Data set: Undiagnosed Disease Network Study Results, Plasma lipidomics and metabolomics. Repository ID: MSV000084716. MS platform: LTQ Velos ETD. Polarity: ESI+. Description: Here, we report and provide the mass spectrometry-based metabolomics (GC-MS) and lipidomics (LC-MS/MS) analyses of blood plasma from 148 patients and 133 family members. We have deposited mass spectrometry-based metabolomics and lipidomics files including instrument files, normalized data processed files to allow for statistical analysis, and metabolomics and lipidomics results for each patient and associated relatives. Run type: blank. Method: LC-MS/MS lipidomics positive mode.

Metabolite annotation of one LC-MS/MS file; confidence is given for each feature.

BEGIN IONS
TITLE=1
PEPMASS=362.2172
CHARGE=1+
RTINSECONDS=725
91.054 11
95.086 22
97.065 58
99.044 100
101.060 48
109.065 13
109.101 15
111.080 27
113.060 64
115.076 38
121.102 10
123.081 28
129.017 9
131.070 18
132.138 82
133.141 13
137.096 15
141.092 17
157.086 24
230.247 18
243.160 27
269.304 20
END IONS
The ion is C17H32NO7+.
Assigned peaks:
91.054 C7H7+
95.086 C7H11+
97.065 C6H9O+
99.044 C5H7O2+
101.060 C5H9O2+
109.065 C7H9O+
109.101 C8H13+
111.080 C7H11O+
113.060 C6H9O2+
115.076 C6H11O2+
121.102 C9H13+
123.081 C8H11O+
129.017 C5H5O4+
131.070 C6H11O3+
137.096 C9H13O+
141.092 C8H13O2+
157.086 C8H13O3+
230.247 C14H32NO+ (loss of C3O6)

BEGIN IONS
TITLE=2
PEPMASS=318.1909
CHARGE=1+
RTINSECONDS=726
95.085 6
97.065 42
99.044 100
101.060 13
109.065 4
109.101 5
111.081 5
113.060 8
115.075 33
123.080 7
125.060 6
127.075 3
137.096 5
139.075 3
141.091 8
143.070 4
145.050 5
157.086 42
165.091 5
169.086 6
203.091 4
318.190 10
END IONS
Ion C15H28NO6+, likely [M+NH4]+ of C15H24O6; structure open.
Assigned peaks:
95.085 C7H11+
97.065 C6H9O+
99.044 C5H7O2+
101.060 C5H9O2+
109.065 C7H9O+
109.101 C8H13+
111.081 C7H11O+
113.060 C6H9O2+
115.075 C6H11O2+
123.080 C8H11O+ (loss of C7H17NO5)
125.060 C7H9O2+ (loss of C8H19NO4)
137.096 C9H13O+ (loss of C6H15NO5)
141.091 C8H13O2+ (loss of C7H15NO4)
145.050 C6H9O4+ (loss of C9H19NO2)
157.086 C8H13O3+ (loss of C7H15NO3)
165.091 C10H13O2+ (loss of C5H15NO4)
169.086 C9H13O3+ (loss of C6H15NO3)
203.091 C9H15O5+ (loss of C6H13NO)
318.190 precursor

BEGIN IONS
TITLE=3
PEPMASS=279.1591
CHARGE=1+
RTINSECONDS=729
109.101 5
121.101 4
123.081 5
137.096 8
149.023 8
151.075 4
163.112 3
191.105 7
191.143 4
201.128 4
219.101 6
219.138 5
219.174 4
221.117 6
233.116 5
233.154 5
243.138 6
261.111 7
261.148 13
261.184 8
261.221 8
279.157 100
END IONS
The ion is C16H23O4+.
Assigned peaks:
109.101 C8H13+ (loss of C8H10O4)
121.101 C9H13+ (loss of C7H10O4)
123.081 C8H11O+ (loss of C8H12O3)
137.096 C9H13O+ (loss of C7H10O3)
149.023 C8H5O3+ (loss of C8H18O)
151.075 C9H11O2+ (loss of C7H12O2)
163.112 C11H15O+ (loss of C5H8O3)
191.143 C13H19O+ (loss of C3H4O3)
201.128 C14H17O+ (loss of C2H6O3)
219.101 C13H15O3+ (loss of C3H8O)
219.138 C14H19O2+ (loss of C2H4O2)
221.117 C13H17O3+ (loss of C3H6O)
233.116 C14H17O3+ (loss of C2H6O)
233.154 C15H21O2+ (loss of CH2O2)
243.138 C16H19O2+ (loss of 2 H2O)
261.148 C16H21O3+ (loss of H2O)
279.157 precursor

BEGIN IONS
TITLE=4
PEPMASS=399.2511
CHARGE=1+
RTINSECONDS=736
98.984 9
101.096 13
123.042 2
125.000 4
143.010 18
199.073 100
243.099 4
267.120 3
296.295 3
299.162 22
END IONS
C18H39O7P, [M+H]+: Tri(butoxyethyl)phosphate or an isomer (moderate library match). CCCCOCCOP(=O)(OCCOCCCC)OCCOCCCC.
Assigned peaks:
98.984 H4O4P+
101.096 C6H13O+
125.000 C2H6O4P+
143.010 C2H8O5P+
199.073 C6H16O5P+
243.099 C8H20O6P+ (loss of C10H20O)
299.162 C12H28O6P+ (loss of C6H12O)

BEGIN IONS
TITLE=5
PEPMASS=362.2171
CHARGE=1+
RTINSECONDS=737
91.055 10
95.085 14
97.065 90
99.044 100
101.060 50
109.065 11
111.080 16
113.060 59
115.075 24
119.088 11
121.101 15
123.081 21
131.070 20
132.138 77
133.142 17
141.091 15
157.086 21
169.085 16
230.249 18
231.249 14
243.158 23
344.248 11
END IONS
The ion is C17H32NO7+.
Assigned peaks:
91.055 C7H7+
95.085 C7H11+
97.065 C6H9O+
99.044 C5H7O2+
101.060 C5H9O2+
109.065 C7H9O+
111.080 C7H11O+
113.060 C6H9O2+
115.075 C6H11O2+
121.101 C9H13+
123.081 C8H11O+
131.070 C6H11O3+
141.091 C8H13O2+
157.086 C8H13O3+
169.085 C9H13O3+ (loss of C8H19NO4)
